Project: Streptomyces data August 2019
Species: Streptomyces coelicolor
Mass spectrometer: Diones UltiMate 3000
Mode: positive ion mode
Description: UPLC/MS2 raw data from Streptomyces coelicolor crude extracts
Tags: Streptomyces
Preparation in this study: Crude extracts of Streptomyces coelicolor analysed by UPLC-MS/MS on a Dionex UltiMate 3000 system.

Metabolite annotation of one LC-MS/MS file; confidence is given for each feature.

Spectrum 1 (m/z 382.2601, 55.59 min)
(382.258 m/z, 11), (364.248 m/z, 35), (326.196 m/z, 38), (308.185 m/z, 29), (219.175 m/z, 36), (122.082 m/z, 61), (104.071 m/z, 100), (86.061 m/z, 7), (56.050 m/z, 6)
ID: Ion C21H36NO5+, likely [M+H]+ of C21H35NO5; structure open.
Annotated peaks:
382.258: precursor
122.082: C4H12NO3+
104.071: C4H10NO2+
86.061: C4H8NO+
56.050: C3H6N+
Chance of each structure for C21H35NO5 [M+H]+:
CC(C)(C)c1cc(CCC(=O)NC(CO)(CO)CO)cc(C(C)(C)C)c1O (in silico) (20%)
CC(C)(C)c1cc(CCC(=O)OCC(N)(CO)CO)cc(C(C)(C)C)c1O (in silico) (4%)
something else (76%)

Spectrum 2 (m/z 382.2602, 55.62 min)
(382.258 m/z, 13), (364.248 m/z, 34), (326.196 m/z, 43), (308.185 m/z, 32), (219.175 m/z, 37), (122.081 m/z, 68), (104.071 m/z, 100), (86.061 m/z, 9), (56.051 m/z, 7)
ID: Ion C21H36NO5+, likely [M+H]+ of C21H35NO5; structure open.
Annotated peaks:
382.258: precursor
122.081: C4H12NO3+
104.071: C4H10NO2+
86.061: C4H8NO+
56.051: C3H6N+
Chance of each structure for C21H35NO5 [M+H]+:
CC(C)(C)c1cc(CCC(=O)NC(CO)(CO)CO)cc(C(C)(C)C)c1O (in silico) (20%)
CC(C)(C)c1cc(CCC(=O)OCC(N)(CO)CO)cc(C(C)(C)C)c1O (in silico) (4%)
something else (76%)

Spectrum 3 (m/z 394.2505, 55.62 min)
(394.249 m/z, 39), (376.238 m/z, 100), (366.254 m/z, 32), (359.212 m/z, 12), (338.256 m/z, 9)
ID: Not annotated.

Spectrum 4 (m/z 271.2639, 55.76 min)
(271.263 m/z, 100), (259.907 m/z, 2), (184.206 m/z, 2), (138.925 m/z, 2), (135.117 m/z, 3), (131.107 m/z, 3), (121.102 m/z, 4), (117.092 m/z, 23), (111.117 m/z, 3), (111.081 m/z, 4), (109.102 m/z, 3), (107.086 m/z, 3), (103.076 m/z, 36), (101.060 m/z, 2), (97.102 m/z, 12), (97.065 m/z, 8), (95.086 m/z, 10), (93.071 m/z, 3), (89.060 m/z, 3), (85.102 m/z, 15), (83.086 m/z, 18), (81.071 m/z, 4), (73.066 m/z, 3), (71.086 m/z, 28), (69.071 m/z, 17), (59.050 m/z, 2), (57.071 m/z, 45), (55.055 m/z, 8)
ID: Ion C17H35O2+, likely [M+H]+ of C17H34O2; structure open.
Annotated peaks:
271.263: precursor
135.117: C10H15+ loss of C7H20O2
131.107: C7H15O2+ loss of C10H20
121.102: C9H13+ loss of C8H22O2
117.092: C6H13O2+ loss of C11H22
111.117: C8H15+ loss of C9H20O2
111.081: C7H11O+ loss of C10H24O
109.102: C8H13+ loss of C9H22O2
107.086: C8H11+ loss of C9H24O2
103.076: C5H11O2+ loss of C12H24
101.060: C5H9O2+ loss of C12H26
97.102: C7H13+ loss of C10H22O2
97.065: C6H9O+ loss of C11H26O
95.086: C7H11+ loss of C10H24O2
93.071: C7H9+ loss of C10H26O2
85.102: C6H13+ loss of C11H22O2
83.086: C6H11+ loss of C11H24O2
81.071: C6H9+ loss of C11H26O2
73.066: C4H9O+ loss of C13H26O
71.086: C5H11+
69.071: C5H9+
59.050: C3H7O+
57.071: C4H9+
55.055: C4H7+
Chance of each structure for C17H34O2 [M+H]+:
Methyl hexadecanoate, CCCCCCCCCCCCCCCC(=O)OC (38%)
something else (62%)

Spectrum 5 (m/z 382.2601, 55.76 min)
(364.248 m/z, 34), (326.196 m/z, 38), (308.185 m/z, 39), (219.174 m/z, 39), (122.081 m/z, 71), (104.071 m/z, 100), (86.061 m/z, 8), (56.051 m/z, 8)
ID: Ion C21H36NO5+, likely [M+H]+ of C21H35NO5; structure open.
Annotated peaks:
122.081: C4H12NO3+
104.071: C4H10NO2+
86.061: C4H8NO+
56.051: C3H6N+
Chance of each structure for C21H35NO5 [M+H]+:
CC(C)(C)c1cc(CCC(=O)NC(CO)(CO)CO)cc(C(C)(C)C)c1O (in silico) (20%)
CC(C)(C)c1cc(CCC(=O)OCC(N)(CO)CO)cc(C(C)(C)C)c1O (in silico) (4%)
something else (76%)

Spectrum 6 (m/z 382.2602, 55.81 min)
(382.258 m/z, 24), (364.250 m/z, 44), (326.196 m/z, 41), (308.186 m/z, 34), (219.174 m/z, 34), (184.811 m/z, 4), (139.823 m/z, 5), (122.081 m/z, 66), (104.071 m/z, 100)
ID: Ion C21H36NO5+, likely [M+H]+ of C21H35NO5; structure open.
Annotated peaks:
382.258: precursor
364.250: C21H34NO4+ loss of H2O
122.081: C4H12NO3+
104.071: C4H10NO2+
Chance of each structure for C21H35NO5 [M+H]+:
CC(C)(C)c1cc(CCC(=O)NC(CO)(CO)CO)cc(C(C)(C)C)c1O (in silico) (20%)
CC(C)(C)c1cc(CCC(=O)OCC(N)(CO)CO)cc(C(C)(C)C)c1O (in silico) (4%)
something else (76%)

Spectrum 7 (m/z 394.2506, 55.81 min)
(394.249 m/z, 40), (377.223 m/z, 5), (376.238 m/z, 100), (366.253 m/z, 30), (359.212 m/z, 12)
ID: Unassigned.

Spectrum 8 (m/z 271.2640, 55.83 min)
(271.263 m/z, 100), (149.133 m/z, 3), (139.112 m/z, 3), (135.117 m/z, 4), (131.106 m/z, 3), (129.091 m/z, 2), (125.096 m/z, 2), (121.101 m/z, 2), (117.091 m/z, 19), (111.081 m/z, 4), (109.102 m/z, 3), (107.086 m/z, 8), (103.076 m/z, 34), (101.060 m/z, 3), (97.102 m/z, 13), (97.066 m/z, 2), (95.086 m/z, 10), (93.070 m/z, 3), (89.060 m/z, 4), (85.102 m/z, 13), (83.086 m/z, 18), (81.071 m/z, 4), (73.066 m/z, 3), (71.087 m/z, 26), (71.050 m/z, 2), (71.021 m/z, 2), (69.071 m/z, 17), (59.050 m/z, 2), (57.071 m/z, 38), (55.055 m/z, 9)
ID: Ion C17H35O2+, likely [M+H]+ of C17H34O2; structure open.
Annotated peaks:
271.263: precursor
149.133: C11H17+ loss of C6H18O2
139.112: C9H15O+ loss of C8H20O
135.117: C10H15+ loss of C7H20O2
125.096: C8H13O+ loss of C9H22O
121.101: C9H13+ loss of C8H22O2
117.091: C6H13O2+ loss of C11H22
111.081: C7H11O+ loss of C10H24O
109.102: C8H13+ loss of C9H22O2
107.086: C8H11+ loss of C9H24O2
103.076: C5H11O2+ loss of C12H24
101.060: C5H9O2+ loss of C12H26
97.102: C7H13+ loss of C10H22O2
97.066: C6H9O+ loss of C11H26O
95.086: C7H11+ loss of C10H24O2
93.070: C7H9+ loss of C10H26O2
85.102: C6H13+ loss of C11H22O2
83.086: C6H11+ loss of C11H24O2
81.071: C6H9+ loss of C11H26O2
73.066: C4H9O+ loss of C13H26O
71.087: C5H11+
71.050: C4H7O+
69.071: C5H9+
59.050: C3H7O+
57.071: C4H9+
55.055: C4H7+
Chance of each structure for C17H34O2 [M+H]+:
Methyl hexadecanoate, CCCCCCCCCCCCCCCC(=O)OC (38%)
something else (62%)

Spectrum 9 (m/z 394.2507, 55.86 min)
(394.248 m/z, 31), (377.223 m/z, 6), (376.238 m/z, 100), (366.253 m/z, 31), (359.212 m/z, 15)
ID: Unknown.

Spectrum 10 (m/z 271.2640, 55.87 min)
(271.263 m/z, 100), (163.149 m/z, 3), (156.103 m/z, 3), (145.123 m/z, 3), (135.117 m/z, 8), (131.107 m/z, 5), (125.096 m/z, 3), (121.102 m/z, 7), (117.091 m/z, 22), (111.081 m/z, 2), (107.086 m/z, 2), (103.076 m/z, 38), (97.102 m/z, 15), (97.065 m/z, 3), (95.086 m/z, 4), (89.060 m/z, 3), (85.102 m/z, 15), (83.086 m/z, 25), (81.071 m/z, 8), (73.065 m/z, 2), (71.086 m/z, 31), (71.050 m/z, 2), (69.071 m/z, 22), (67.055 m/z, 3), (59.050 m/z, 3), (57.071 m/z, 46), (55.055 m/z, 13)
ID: Ion C17H35O2+, likely [M+H]+ of C17H34O2; structure open.
Annotated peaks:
271.263: precursor
145.123: C8H17O2+ loss of C9H18
135.117: C10H15+ loss of C7H20O2
131.107: C7H15O2+ loss of C10H20
125.096: C8H13O+ loss of C9H22O
121.102: C9H13+ loss of C8H22O2
117.091: C6H13O2+ loss of C11H22
111.081: C7H11O+ loss of C10H24O
107.086: C8H11+ loss of C9H24O2
103.076: C5H11O2+ loss of C12H24
97.102: C7H13+ loss of C10H22O2
97.065: C6H9O+ loss of C11H26O
95.086: C7H11+ loss of C10H24O2
85.102: C6H13+ loss of C11H22O2
83.086: C6H11+ loss of C11H24O2
81.071: C6H9+ loss of C11H26O2
73.065: C4H9O+ loss of C13H26O
71.086: C5H11+
71.050: C4H7O+
69.071: C5H9+
67.055: C5H7+
59.050: C3H7O+
57.071: C4H9+
55.055: C4H7+
Chance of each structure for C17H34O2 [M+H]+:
Methyl hexadecanoate, CCCCCCCCCCCCCCCC(=O)OC (38%)
something else (62%)

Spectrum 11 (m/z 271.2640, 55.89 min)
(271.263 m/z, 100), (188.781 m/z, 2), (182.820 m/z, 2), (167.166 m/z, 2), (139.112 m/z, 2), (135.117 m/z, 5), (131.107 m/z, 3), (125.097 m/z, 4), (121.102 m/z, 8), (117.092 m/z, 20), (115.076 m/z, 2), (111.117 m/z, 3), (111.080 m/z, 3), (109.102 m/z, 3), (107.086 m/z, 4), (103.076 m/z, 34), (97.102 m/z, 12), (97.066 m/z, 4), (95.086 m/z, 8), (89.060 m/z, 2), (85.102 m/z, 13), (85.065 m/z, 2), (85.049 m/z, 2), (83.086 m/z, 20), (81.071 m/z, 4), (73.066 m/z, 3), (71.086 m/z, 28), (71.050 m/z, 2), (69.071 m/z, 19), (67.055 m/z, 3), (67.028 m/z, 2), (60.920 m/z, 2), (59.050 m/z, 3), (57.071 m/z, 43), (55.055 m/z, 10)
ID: Ion C17H35O2+, likely [M+H]+ of C17H34O2; structure open. Class: Fatty Acyls.
Annotated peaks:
271.263: precursor
139.112: C9H15O+ loss of C8H20O
135.117: C10H15+ loss of C7H20O2
131.107: C7H15O2+ loss of C10H20
125.097: C8H13O+ loss of C9H22O
121.102: C9H13+ loss of C8H22O2
117.092: C6H13O2+ loss of C11H22
115.076: C6H11O2+ loss of C11H24
111.117: C8H15+ loss of C9H20O2
111.080: C7H11O+ loss of C10H24O
109.102: C8H13+ loss of C9H22O2
107.086: C8H11+ loss of C9H24O2
103.076: C5H11O2+ loss of C12H24
97.102: C7H13+ loss of C10H22O2
97.066: C6H9O+ loss of C11H26O
95.086: C7H11+ loss of C10H24O2
85.102: C6H13+ loss of C11H22O2
85.065: C5H9O+ loss of C12H26O
83.086: C6H11+ loss of C11H24O2
81.071: C6H9+ loss of C11H26O2
73.066: C4H9O+ loss of C13H26O
71.086: C5H11+
71.050: C4H7O+
69.071: C5H9+
67.055: C5H7+
59.050: C3H7O+
57.071: C4H9+
55.055: C4H7+
Chance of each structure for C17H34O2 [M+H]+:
Methyl hexadecanoate, CCCCCCCCCCCCCCCC(=O)OC (38%)
something else (62%)

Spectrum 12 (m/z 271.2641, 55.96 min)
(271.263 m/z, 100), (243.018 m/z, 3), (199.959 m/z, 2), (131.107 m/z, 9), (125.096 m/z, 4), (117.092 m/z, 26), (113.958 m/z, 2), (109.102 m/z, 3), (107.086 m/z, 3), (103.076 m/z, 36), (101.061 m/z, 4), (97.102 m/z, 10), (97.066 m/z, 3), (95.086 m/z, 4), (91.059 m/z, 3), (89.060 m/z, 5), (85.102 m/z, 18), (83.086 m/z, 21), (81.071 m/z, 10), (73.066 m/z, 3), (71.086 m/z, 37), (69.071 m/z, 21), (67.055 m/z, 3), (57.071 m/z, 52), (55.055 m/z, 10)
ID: Ion C17H35O2+, likely [M+H]+ of C17H34O2; structure open.
Annotated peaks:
271.263: precursor
131.107: C7H15O2+ loss of C10H20
125.096: C8H13O+ loss of C9H22O
117.092: C6H13O2+ loss of C11H22
109.102: C8H13+ loss of C9H22O2
107.086: C8H11+ loss of C9H24O2
103.076: C5H11O2+ loss of C12H24
101.061: C5H9O2+ loss of C12H26
97.102: C7H13+ loss of C10H22O2
97.066: C6H9O+ loss of C11H26O
95.086: C7H11+ loss of C10H24O2
85.102: C6H13+ loss of C11H22O2
83.086: C6H11+ loss of C11H24O2
81.071: C6H9+ loss of C11H26O2
73.066: C4H9O+ loss of C13H26O
71.086: C5H11+
69.071: C5H9+
67.055: C5H7+
57.071: C4H9+
55.055: C4H7+
Chance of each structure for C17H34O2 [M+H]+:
Methyl hexadecanoate, CCCCCCCCCCCCCCCC(=O)OC (38%)
something else (62%)

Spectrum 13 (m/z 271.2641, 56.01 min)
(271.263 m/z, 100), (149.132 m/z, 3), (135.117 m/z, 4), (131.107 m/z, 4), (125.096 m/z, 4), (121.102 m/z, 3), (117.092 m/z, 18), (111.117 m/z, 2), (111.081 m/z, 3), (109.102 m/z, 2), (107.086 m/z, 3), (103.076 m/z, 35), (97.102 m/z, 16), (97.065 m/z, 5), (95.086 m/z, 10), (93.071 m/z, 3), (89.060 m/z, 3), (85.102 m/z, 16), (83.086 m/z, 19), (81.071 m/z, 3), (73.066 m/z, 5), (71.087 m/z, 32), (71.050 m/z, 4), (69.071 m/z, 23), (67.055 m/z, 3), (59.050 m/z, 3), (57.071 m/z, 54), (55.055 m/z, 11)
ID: Ion C17H35O2+, likely [M+H]+ of C17H34O2; structure open.
Annotated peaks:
271.263: precursor
135.117: C10H15+ loss of C7H20O2
131.107: C7H15O2+ loss of C10H20
125.096: C8H13O+ loss of C9H22O
121.102: C9H13+ loss of C8H22O2
117.092: C6H13O2+ loss of C11H22
111.117: C8H15+ loss of C9H20O2
111.081: C7H11O+ loss of C10H24O
109.102: C8H13+ loss of C9H22O2
107.086: C8H11+ loss of C9H24O2
103.076: C5H11O2+ loss of C12H24
97.102: C7H13+ loss of C10H22O2
97.065: C6H9O+ loss of C11H26O
95.086: C7H11+ loss of C10H24O2
93.071: C7H9+ loss of C10H26O2
85.102: C6H13+ loss of C11H22O2
83.086: C6H11+ loss of C11H24O2
81.071: C6H9+ loss of C11H26O2
73.066: C4H9O+ loss of C13H26O
71.087: C5H11+
71.050: C4H7O+
69.071: C5H9+
67.055: C5H7+
59.050: C3H7O+
57.071: C4H9+
55.055: C4H7+
Chance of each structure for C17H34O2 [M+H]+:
Methyl hexadecanoate, CCCCCCCCCCCCCCCC(=O)OC (38%)
something else (62%)

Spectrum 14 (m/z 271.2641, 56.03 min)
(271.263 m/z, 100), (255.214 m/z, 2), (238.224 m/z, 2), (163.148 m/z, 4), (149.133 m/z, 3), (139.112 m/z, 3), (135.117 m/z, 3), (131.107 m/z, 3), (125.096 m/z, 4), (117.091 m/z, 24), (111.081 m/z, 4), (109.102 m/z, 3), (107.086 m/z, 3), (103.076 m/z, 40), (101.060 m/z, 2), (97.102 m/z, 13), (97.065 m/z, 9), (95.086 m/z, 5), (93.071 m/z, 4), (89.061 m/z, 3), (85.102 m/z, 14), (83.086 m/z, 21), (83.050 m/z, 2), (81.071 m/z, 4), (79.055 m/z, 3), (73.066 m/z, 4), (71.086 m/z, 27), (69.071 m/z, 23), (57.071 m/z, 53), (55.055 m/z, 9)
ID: Ion C17H35O2+, likely [M+H]+ of C17H34O2; structure open.
Annotated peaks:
271.263: precursor
149.133: C11H17+ loss of C6H18O2
139.112: C9H15O+ loss of C8H20O
135.117: C10H15+ loss of C7H20O2
131.107: C7H15O2+ loss of C10H20
125.096: C8H13O+ loss of C9H22O
117.091: C6H13O2+ loss of C11H22
111.081: C7H11O+ loss of C10H24O
109.102: C8H13+ loss of C9H22O2
107.086: C8H11+ loss of C9H24O2
103.076: C5H11O2+ loss of C12H24
101.060: C5H9O2+ loss of C12H26
97.102: C7H13+ loss of C10H22O2
97.065: C6H9O+ loss of C11H26O
95.086: C7H11+ loss of C10H24O2
93.071: C7H9+ loss of C10H26O2
85.102: C6H13+ loss of C11H22O2
83.086: C6H11+ loss of C11H24O2
83.050: C5H7O+ loss of C12H28O
81.071: C6H9+ loss of C11H26O2
79.055: C6H7+ loss of C11H28O2
73.066: C4H9O+ loss of C13H26O
71.086: C5H11+
69.071: C5H9+
57.071: C4H9+
55.055: C4H7+
Chance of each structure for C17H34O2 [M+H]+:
Methyl hexadecanoate, CCCCCCCCCCCCCCCC(=O)OC (38%)
something else (62%)

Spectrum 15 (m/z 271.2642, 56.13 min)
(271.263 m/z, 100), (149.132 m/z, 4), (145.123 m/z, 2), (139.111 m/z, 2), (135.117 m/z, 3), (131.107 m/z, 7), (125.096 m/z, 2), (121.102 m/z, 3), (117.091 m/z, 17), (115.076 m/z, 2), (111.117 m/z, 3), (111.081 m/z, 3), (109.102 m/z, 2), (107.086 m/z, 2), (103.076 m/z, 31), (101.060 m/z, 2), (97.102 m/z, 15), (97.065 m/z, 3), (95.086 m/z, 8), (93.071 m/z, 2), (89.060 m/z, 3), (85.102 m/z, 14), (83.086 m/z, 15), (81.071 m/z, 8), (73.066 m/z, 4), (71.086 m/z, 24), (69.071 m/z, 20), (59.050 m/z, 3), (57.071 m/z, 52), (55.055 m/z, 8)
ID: Ion C17H35O2+, likely [M+H]+ of C17H34O2; structure open. Class: Fatty Acyls.
Annotated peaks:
271.263: precursor
145.123: C8H17O2+ loss of C9H18
135.117: C10H15+ loss of C7H20O2
131.107: C7H15O2+ loss of C10H20
125.096: C8H13O+ loss of C9H22O
121.102: C9H13+ loss of C8H22O2
117.091: C6H13O2+ loss of C11H22
115.076: C6H11O2+ loss of C11H24
111.117: C8H15+ loss of C9H20O2
111.081: C7H11O+ loss of C10H24O
109.102: C8H13+ loss of C9H22O2
107.086: C8H11+ loss of C9H24O2
103.076: C5H11O2+ loss of C12H24
101.060: C5H9O2+ loss of C12H26
97.102: C7H13+ loss of C10H22O2
97.065: C6H9O+ loss of C11H26O
95.086: C7H11+ loss of C10H24O2
93.071: C7H9+ loss of C10H26O2
85.102: C6H13+ loss of C11H22O2
83.086: C6H11+ loss of C11H24O2
81.071: C6H9+ loss of C11H26O2
73.066: C4H9O+ loss of C13H26O
71.086: C5H11+
69.071: C5H9+
59.050: C3H7O+
57.071: C4H9+
55.055: C4H7+
Chance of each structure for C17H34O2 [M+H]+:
Methyl hexadecanoate, CCCCCCCCCCCCCCCC(=O)OC (38%)
something else (62%)

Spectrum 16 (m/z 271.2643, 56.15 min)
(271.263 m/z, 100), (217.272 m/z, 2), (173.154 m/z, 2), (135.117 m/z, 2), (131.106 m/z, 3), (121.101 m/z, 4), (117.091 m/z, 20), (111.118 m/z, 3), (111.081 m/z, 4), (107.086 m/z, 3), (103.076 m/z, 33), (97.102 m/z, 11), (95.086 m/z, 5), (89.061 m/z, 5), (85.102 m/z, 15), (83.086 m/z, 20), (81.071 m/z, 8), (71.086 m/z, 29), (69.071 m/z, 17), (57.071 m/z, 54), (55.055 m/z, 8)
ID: Ion C17H35O2+, likely [M+H]+ of C17H34O2; structure open.
Annotated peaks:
271.263: precursor
173.154: C10H21O2+ loss of C7H14
135.117: C10H15+ loss of C7H20O2
121.101: C9H13+ loss of C8H22O2
117.091: C6H13O2+ loss of C11H22
111.118: C8H15+ loss of C9H20O2
111.081: C7H11O+ loss of C10H24O
107.086: C8H11+ loss of C9H24O2
103.076: C5H11O2+ loss of C12H24
97.102: C7H13+ loss of C10H22O2
95.086: C7H11+ loss of C10H24O2
85.102: C6H13+ loss of C11H22O2
83.086: C6H11+ loss of C11H24O2
81.071: C6H9+ loss of C11H26O2
71.086: C5H11+
69.071: C5H9+
57.071: C4H9+
55.055: C4H7+
Chance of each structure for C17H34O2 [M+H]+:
Methyl hexadecanoate, CCCCCCCCCCCCCCCC(=O)OC (38%)
something else (62%)

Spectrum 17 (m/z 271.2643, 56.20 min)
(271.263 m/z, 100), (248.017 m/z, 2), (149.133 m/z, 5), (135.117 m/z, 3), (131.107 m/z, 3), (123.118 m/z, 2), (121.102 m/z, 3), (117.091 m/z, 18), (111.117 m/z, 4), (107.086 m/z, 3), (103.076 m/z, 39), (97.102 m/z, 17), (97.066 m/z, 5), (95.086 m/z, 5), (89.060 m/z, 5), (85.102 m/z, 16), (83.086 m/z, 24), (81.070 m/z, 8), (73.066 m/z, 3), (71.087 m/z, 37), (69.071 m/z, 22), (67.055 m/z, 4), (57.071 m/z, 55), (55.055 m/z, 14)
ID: Ion C17H35O2+, likely [M+H]+ of C17H34O2; structure open.
Annotated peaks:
271.263: precursor
149.133: C11H17+ loss of C6H18O2
135.117: C10H15+ loss of C7H20O2
131.107: C7H15O2+ loss of C10H20
123.118: C9H15+ loss of C8H20O2
121.102: C9H13+ loss of C8H22O2
117.091: C6H13O2+ loss of C11H22
111.117: C8H15+ loss of C9H20O2
107.086: C8H11+ loss of C9H24O2
103.076: C5H11O2+ loss of C12H24
97.102: C7H13+ loss of C10H22O2
97.066: C6H9O+ loss of C11H26O
95.086: C7H11+ loss of C10H24O2
85.102: C6H13+ loss of C11H22O2
83.086: C6H11+ loss of C11H24O2
81.070: C6H9+ loss of C11H26O2
73.066: C4H9O+ loss of C13H26O
71.087: C5H11+
69.071: C5H9+
67.055: C5H7+
57.071: C4H9+
55.055: C4H7+
Chance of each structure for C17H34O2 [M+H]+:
Methyl hexadecanoate, CCCCCCCCCCCCCCCC(=O)OC (38%)
something else (62%)

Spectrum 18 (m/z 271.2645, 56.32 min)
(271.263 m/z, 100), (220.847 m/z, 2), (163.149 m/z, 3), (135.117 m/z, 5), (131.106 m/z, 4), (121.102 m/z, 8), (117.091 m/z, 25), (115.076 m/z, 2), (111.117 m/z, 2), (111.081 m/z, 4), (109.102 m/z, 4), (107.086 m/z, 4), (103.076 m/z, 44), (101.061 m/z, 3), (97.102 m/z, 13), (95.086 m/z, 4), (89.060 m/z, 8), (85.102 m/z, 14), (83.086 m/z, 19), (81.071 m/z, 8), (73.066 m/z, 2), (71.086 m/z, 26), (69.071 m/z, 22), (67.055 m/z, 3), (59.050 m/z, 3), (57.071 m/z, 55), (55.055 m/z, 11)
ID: Ion C17H35O2+, likely [M+H]+ of C17H34O2; structure open.
Annotated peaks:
271.263: precursor
135.117: C10H15+ loss of C7H20O2
121.102: C9H13+ loss of C8H22O2
117.091: C6H13O2+ loss of C11H22
115.076: C6H11O2+ loss of C11H24
111.117: C8H15+ loss of C9H20O2
111.081: C7H11O+ loss of C10H24O
109.102: C8H13+ loss of C9H22O2
107.086: C8H11+ loss of C9H24O2
103.076: C5H11O2+ loss of C12H24
101.061: C5H9O2+ loss of C12H26
97.102: C7H13+ loss of C10H22O2
95.086: C7H11+ loss of C10H24O2
85.102: C6H13+ loss of C11H22O2
83.086: C6H11+ loss of C11H24O2
81.071: C6H9+ loss of C11H26O2
73.066: C4H9O+ loss of C13H26O
71.086: C5H11+
69.071: C5H9+
67.055: C5H7+
59.050: C3H7O+
57.071: C4H9+
55.055: C4H7+
Chance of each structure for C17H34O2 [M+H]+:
Methyl hexadecanoate, CCCCCCCCCCCCCCCC(=O)OC (38%)
something else (62%)
